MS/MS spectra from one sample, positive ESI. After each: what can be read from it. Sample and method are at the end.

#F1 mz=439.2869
pic 70.063 / 0.072 <C4H8N+>
pic 86.095 / 0.095 <C5H12N+>
pic 98.060 / 0.030
pic 116.069 / 0.108
pic 126.054 / 0.029
pic 183.150 / 0.906 <C10H19N2O+>
pic 184.151 / 0.086
pic 211.145 / 1.000 <C11H19N2O2+>
pic 212.149 / 0.076
pic 229.154 / 0.209 <C11H21N2O3+>
pic 230.157 / 0.022
pic 324.227 / 0.067 <C17H30N3O3+>
pic 326.208 / 0.086
pic 327.211 / 0.023
ID: Ion C22H39N4O5+, likely [M+H]+ of C22H38N4O5; structure open. Class: Polypeptides. Confidence 0.98. RT 155 s.
Chance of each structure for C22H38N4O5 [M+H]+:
  CC(C)CC(N)C(=O)N1CCCC1C(=O)NC(CC(C)C)C(=O)N1CCCC1C(=O)O (in silico), p=7%
  CCC(C)C(N)C(=O)N1CCCC1C(=O)NC(CC(C)C)C(=O)N1CCCC1C(=O)O (in silico), p=4%
  CCC(C)C(NC(=O)C1CCCN1C(=O)C(N)CC(C)C)C(=O)N1CCCC1C(=O)O (in silico), p=3%
  none of these, p=86%

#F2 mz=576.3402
pic 110.071 / 0.154 <C5H8N3+>
pic 178.135 / 0.358 <C10H16N3+>
pic 183.151 / 0.552 <C10H19N2O+>
pic 184.151 / 0.082
pic 206.128 / 0.082 <C11H16N3O+>
pic 211.143 / 1.000 <C11H19N2O2+>
pic 212.141 / 0.092 <C10H18N3O2+>
pic 223.155 / 0.776
pic 224.159 / 0.095
pic 229.148 / 0.263
pic 230.152 / 0.093
pic 251.147 / 0.642 <C11H23O6+>
pic 252.148 / 0.087
pic 326.208 / 0.455
ID: The ion is C29H46N5O7+. Another ion of the same compound would help confirm this. Confidence 0.90. RT 156 s.

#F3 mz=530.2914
pic 70.063 / 0.030
pic 120.081 / 0.036
pic 127.087 / 0.182 <C6H11N2O+>
pic 155.082 / 0.262 <C7H11N2O2+>
pic 183.150 / 0.021
pic 217.134 / 0.021
pic 229.156 / 1.000
pic 230.158 / 0.080
pic 284.140 / 0.049
pic 302.151 / 0.037
ID: Ion C27H40N5O6+, likely [M+H]+ of C27H39N5O6; structure open. Class: Polypeptides. Confidence 0.99. RT 168 s.
Chance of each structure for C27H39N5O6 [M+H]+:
  CCC(C)C(NC(=O)C1CCCN1C(=O)C(Cc1ccccc1)NC(=O)C1CCCN1C(=O)CN)C(=O)O, p=49%
  CC(C)CC(NC(=O)C1CCCN1C(=O)C(Cc1ccccc1)NC(=O)C1CCCN1C(=O)CN)C(=O)O, p=21%
  none of these, p=30%

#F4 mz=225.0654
pic 130.043 / 0.027
pic 152.048 / 0.099 <C11H6N+ (loss of C2H3NO2)>
pic 153.043 / 0.073
pic 170.059 / 0.022
pic 171.056 / 0.033
pic 179.059 / 1.000 <C12H7N2+ (loss of CH2O2)>
pic 180.060 / 0.156
pic 181.073 / 0.089
pic 196.087 / 0.064
pic 197.069 / 0.069 <C12H9N2O+ (loss of CO)>
pic 198.072 / 0.037
pic 207.055 / 0.296 <C13H7N2O+ (loss of H2O)>
pic 208.063 / 0.063
pic 225.063 / 0.165
ID: Best structure, with high confidence: phenazine-1-carboxylic acid, O=C(O)c1cccc2nc3ccccc3nc12 (C13H8N2O2, [M+H]+). Class: Diazanaphthalenes. Confidence 0.93. RT 183 s.
Chance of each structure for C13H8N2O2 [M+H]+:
  phenazine-1-carboxylic acid, O=C(O)c1cccc2nc3ccccc3nc12, p=93%
  none of these, p=7%

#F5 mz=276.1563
pic 144.037 / 0.073
pic 159.063 / 0.248
pic 172.073 / 0.071
pic 173.081 / 0.071
pic 175.063 / 1.000
pic 176.065 / 0.095
pic 178.049 / 0.153 <C9H8NO3+ (loss of C7H14)>
pic 188.070 / 0.184 <C11H10NO2+ (loss of C5H12O)>
pic 189.075 / 0.111
pic 202.087 / 0.137 <C12H12NO2+ (loss of C4H10O)>
pic 203.072 / 0.071 <C12H11O3+ (loss of C4H11N)>
pic 273.202 / 0.104
pic 273.284 / 0.069
pic 274.179 / 0.754
ID: The ion is C16H22NO3+. Class: Quinolines and derivatives. Confidence 0.99. RT 234 s.
Chance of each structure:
  1-hydroxy-2-(7-hydroxyheptyl)quinolin-1-ium-4-ol, OCCCCCCCc1cc(O)c2ccccc2[n+]1O as [M+H]+, p=30%
  2-heptyl-1,3-dihydroxyquinolin-4-one, CCCCCCCc1c(O)c(=O)c2ccccc2n1O as [M+H]+, p=12%
  3-hydroxy-2-(7-hydroxyheptyl)-1H-quinolin-4-one, OCCCCCCCc1nc2ccccc2c(O)c1O as [M+H]+ (in silico), p=6%
  none of these, p=52%

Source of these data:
Source: Pseudomonas aeruginosa
Mass spectrometer: microTOF LC
Extract: ethyl acetate/methanol
Genotype: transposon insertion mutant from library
Strain: PA14
Title: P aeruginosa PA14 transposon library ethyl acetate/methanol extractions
